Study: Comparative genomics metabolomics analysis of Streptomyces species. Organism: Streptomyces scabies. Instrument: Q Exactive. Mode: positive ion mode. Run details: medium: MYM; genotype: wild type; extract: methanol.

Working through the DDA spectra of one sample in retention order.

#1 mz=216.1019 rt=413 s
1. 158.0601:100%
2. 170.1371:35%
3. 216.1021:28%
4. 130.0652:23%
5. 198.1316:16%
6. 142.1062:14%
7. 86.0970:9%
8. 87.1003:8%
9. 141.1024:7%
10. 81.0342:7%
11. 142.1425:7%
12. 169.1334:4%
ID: Fragments: 158.0601 C10H8NO+, 130.0652 C9H8N+, 81.0342 C5H5O+. The ion is C13H14NO2+. (p = 1.00)

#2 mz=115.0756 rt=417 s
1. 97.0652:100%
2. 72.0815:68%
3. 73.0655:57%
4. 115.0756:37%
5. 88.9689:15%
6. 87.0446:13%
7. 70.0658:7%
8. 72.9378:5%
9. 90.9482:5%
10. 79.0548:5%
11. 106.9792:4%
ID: Assigned ions: 97.0652 C6H9O+, 87.0446 C4H7O2+, 79.0548 C6H7+, 73.0655 C4H9O+. Likely formula C6H10O2 ([M+H]+, ion C6H11O2+). (p = 0.97).
Structure candidates for C6H10O2 [M+H]+, most likely first: 5-Hexanolide, CC1CCCC(=O)O1, p=0.18 | 3-hexenoic acid, CCC=CCC(=O)O, p=0.08 | Hexane-2,5-dione, CC(=O)CCC(C)=O, p=0.04 | 4-ethyl-4-methyloxetan-2-one, CCC1(C)CC(=O)O1, p=0.03 | Gamma-Caprolactone, CCC1CCC(=O)O1, p=0.03 | other, p=0.64

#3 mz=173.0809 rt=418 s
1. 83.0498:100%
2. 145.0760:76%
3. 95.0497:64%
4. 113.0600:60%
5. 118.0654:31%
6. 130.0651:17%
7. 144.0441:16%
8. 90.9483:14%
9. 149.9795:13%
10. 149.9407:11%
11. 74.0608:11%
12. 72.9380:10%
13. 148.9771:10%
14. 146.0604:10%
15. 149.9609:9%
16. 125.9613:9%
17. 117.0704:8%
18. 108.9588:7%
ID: Fragments: 113.0600 C6H9O2+, 95.0497 C6H7O+, 83.0498 C5H7O+. The ion is C8H13O4+. (p = 0.99)

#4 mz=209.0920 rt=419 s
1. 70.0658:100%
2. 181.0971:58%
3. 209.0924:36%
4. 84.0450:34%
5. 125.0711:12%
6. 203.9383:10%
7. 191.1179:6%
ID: Fragments: 181.0971 C9H13N2O2+, 125.0711 C6H9N2O+, 84.0450 C4H6NO+, 70.0658 C4H8N+. The ion is C10H13N2O3+. (p = 1.00).
Structure candidates, most likely first: 1,7-diazatricyclo[7.3.0.03,7]dodecane-2,6,8-trione, O=C1C2CCC(=O)N2C(=O)C2CCCN12 as [M+H]+, p=0.21 | Cyclo(Pro-Glu), O=C(O)CCC1NC(=O)C2CCCN2C1=O as [M+H-H2O]+, p=0.10 | PyroGlu-Pro, O=C1CCC(C(=O)N2CCCC2C(=O)O)N1 as [M+H-H2O]+, p=0.06 | other, p=0.63

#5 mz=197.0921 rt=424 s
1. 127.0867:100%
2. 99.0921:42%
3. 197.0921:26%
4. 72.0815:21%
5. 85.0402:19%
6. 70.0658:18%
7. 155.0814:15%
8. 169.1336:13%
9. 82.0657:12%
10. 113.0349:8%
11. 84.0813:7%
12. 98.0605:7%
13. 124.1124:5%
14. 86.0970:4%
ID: Fragments: 127.0867 C6H11N2O+, 99.0921 C5H11N2+, 85.0402 C3H5N2O+, 72.0815 C4H10N+. The ion is C9H13N2O3+. (p = 1.00)

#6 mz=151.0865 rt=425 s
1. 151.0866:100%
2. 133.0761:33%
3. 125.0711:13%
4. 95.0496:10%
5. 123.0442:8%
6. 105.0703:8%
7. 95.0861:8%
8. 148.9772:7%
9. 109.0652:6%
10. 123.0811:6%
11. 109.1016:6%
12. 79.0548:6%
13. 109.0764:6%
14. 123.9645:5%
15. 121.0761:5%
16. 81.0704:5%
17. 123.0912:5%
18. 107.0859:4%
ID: Main product ions: 133.0761 C8H9N2+, 125.0711 C6H9N2O+, 109.0652 C7H9O+, 95.0861 C7H11+, 95.0496 C6H7O+, 79.0548 C6H7+. The ion is C8H11N2O+. (p = 0.98)

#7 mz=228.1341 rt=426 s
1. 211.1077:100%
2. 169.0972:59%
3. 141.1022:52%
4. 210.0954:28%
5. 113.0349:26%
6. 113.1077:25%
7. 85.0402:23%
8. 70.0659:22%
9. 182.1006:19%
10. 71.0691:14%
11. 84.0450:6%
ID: Likely formula C10H17N3O3 ([M+H]+, ion C10H18N3O3+). Likely class: Carboxylic acids and derivatives. (p = 0.87).
Structure candidates for C10H17N3O3 [M+H]+, most likely first: Cordycedipeptide A, CCC(C)C1NC(=O)C(CC(N)=O)NC1=O, p=0.39 | CC(C)CC1NC(=O)C(CC(N)=O)NC1=O, p=0.20 | other, p=0.41

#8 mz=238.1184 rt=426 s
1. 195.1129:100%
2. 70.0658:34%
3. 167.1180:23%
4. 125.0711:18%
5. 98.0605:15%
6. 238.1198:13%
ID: Fragment formulas: 195.1129 C10H15N2O2+, 167.1180 C9H15N2O+, 125.0711 C6H9N2O+, 98.0605 C5H8NO+, 70.0658 C4H8N+. The ion is C11H16N3O3+. (p = 0.91)

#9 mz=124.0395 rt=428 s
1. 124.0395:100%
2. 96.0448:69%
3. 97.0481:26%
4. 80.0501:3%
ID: Fragment formulas: 96.0448 C5H6NO+, 80.0501 C5H6N+. Likely formula C6H5NO2 ([M+H]+, ion C6H6NO2+). (p = 0.93).
Structure candidates for C6H5NO2 [M+H]+, most likely first: nicotinic acid, O=C(O)c1cccnc1, p=0.36 | Isonicotinic acid, O=C(O)c1ccncc1, p=0.03 | other, p=0.61

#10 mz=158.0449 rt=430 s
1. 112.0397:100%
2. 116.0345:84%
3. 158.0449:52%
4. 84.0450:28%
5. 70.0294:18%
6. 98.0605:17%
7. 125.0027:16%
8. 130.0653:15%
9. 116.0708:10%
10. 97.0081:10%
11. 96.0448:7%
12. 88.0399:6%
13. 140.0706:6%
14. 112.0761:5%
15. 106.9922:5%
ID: The ion is C6H8NO4+. (p = 0.99).
Structure candidates, most likely first: 3-hydroxy-2-(2-oxopropanoylamino)propanoic acid, CC(=O)C(=O)NC(CO)C(=O)O as [M+H-H2O]+, p=0.08 | 2-(ethynylamino)butanedioic acid, C#CNC(CC(=O)O)C(=O)O as [M+H]+, p=0.08 | Clavam-2-carboxylate, O=C(O)C1CN2C(=O)CC2O1 as [M+H]+, p=0.04 | other, p=0.80

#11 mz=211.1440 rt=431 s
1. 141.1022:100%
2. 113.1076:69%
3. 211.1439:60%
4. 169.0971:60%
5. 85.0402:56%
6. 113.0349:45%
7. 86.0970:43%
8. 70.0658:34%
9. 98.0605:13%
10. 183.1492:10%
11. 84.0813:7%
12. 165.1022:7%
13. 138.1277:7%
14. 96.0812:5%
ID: Main product ions: 169.0971 C8H13N2O2+, 141.1022 C7H13N2O+, 113.1076 C6H13N2+, 85.0402 C3H5N2O+. The ion is C11H19N2O2+. (p = 1.00)

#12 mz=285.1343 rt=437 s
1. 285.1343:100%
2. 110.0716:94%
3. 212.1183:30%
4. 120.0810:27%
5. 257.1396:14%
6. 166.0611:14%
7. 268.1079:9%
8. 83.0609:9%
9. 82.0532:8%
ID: Peaks explained: 212.1183 C13H14N3+, 120.0810 C8H10N+, 110.0716 C5H8N3+. Likely formula C15H16N4O2 ([M+H]+, ion C15H17N4O2+). (p = 0.85).
Structure candidates, most likely first: CYCLO(-HIS-PHE), O=C1NC(Cc2cnc[nH]2)C(=O)NC1Cc1ccccc1 as [M+H]+, p=0.58 | Phe-his, NC(Cc1ccccc1)C(=O)NC(Cc1cnc[nH]1)C(=O)O as [M+H-H2O]+, p=0.09 | other, p=0.33

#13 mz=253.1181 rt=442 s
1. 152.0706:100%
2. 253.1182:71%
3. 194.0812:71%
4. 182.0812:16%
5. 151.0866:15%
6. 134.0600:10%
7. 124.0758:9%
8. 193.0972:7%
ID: Fragments: 194.0812 C10H12NO3+, 182.0812 C9H12NO3+, 152.0706 C8H10NO2+, 151.0866 C8H11N2O+, 134.0600 C8H8NO+, 124.0758 C7H10NO+. Likely formula C12H16N2O4 ([M+H]+, ion C12H17N2O4+). Likely class: Pyridines and derivatives. (p = 0.97).
Structure candidates for C12H16N2O4 [M+H]+, most likely first: CC(=O)NCc1c(COC(C)=O)cnc(C)c1O (in silico), p=0.20 | CC(=O)NCc1c(CO)cnc(C)c1OC(C)=O, p=0.03 | other, p=0.77

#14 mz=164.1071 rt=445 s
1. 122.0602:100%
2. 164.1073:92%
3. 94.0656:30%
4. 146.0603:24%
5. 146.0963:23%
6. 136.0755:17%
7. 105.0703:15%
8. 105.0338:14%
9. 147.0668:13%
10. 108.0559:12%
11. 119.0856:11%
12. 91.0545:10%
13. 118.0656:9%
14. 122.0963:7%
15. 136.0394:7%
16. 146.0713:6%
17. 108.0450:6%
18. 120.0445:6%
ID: The ion is C10H14NO+. (p = 1.00)

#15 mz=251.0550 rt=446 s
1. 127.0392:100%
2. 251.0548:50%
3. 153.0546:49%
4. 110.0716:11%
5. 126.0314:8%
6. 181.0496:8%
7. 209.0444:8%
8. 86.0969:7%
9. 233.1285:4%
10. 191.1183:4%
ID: Peaks explained: 209.0444 C10H9O5+, 181.0496 C9H9O4+, 153.0546 C8H9O3+, 127.0392 C6H7O3+. Likely formula C12H10O6 ([M+H]+, ion C12H11O6+). (p = 0.95).
Structure candidates for C12H10O6 [M+H]+, most likely first: Diphlorethol, Oc1cc(O)cc(Oc2c(O)cc(O)cc2O)c1, p=0.08 | Oc1cc(O)cc(OOc2cc(O)cc(O)c2)c1 (in silico), p=0.04 | other, p=0.88

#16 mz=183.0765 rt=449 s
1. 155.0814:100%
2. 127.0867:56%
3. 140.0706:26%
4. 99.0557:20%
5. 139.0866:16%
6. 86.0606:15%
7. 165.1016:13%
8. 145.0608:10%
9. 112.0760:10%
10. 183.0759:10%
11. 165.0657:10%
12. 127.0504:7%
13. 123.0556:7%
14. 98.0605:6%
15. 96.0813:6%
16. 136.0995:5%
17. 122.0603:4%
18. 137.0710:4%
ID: Fragments: 155.0814 C7H11N2O2+, 140.0706 C7H10NO2+, 127.0867 C6H11N2O+, 99.0557 C4H7N2O+. The ion is C8H11N2O3+. (p = 1.00)

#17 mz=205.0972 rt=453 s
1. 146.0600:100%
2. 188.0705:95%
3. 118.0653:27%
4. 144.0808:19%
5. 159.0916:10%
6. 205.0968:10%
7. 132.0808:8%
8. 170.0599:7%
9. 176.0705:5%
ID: Peaks explained: 188.0705 C11H10NO2+, 146.0600 C9H8NO+. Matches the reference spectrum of Tryptophan. Formula C11H12N2O2, ion [M+H]+, structure NC(Cc1c[nH]c2ccccc12)C(=O)O. The isomer O=C(O)CNCc1c[nH]c2ccccc12 fits about as well.

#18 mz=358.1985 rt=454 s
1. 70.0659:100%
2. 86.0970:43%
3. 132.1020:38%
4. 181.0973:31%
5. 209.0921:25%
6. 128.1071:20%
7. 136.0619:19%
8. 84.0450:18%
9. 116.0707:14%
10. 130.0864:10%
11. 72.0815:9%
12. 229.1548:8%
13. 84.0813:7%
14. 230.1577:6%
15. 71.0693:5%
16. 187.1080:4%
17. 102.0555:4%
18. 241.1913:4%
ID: Main product ions: 132.1020 C6H14NO2+, 86.0970 C5H12N+, 70.0659 C4H8N+. Likely formula C16H27N3O6 ([M+H]+, ion C16H28N3O6+). (p = 0.96).
Structure candidates for C16H27N3O6 [M+H]+, most likely first: Glu-Pro-Ile, CCC(C)C(NC(=O)C1CCCN1C(=O)C(N)CCC(=O)O)C(=O)O, p=0.15 | Glu-Pro-Leu, CC(C)CC(NC(=O)C1CCCN1C(=O)C(N)CCC(=O)O)C(=O)O, p=0.08 | Glu-Ile-Pro, CCC(C)C(NC(=O)C(N)CCC(=O)O)C(=O)N1CCCC1C(=O)O, p=0.06 | other, p=0.71

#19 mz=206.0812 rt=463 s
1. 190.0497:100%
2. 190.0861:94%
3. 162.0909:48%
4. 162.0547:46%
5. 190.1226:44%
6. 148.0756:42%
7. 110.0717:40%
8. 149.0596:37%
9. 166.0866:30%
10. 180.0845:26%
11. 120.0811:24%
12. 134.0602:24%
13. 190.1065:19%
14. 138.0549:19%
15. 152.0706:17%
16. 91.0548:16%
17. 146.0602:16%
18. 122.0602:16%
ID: Peaks explained: 190.0497 C10H8NO3+, 162.0909 C10H12NO+, 162.0547 C9H8NO2+, 148.0756 C9H10NO+. The ion is C11H12NO3+. (p = 0.99)

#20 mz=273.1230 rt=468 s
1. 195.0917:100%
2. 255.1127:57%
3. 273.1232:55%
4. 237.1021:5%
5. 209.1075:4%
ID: Assigned ions: 255.1127 C15H15N2O2+, 237.1021 C15H13N2O+, 195.0917 C13H11N2+. Likely formula C15H16N2O3 ([M+H]+, ion C15H17N2O3+). (p = 0.94).
Structure candidates for C15H16N2O3 [M+H]+, most likely first: 4-(9H-Pyrido[3,4-b]indol-1-yl)-1,2,4-butanetriol, OCC(O)CC(O)c1nccc2c1[nH]c1ccccc12, p=0.37 | other, p=0.63
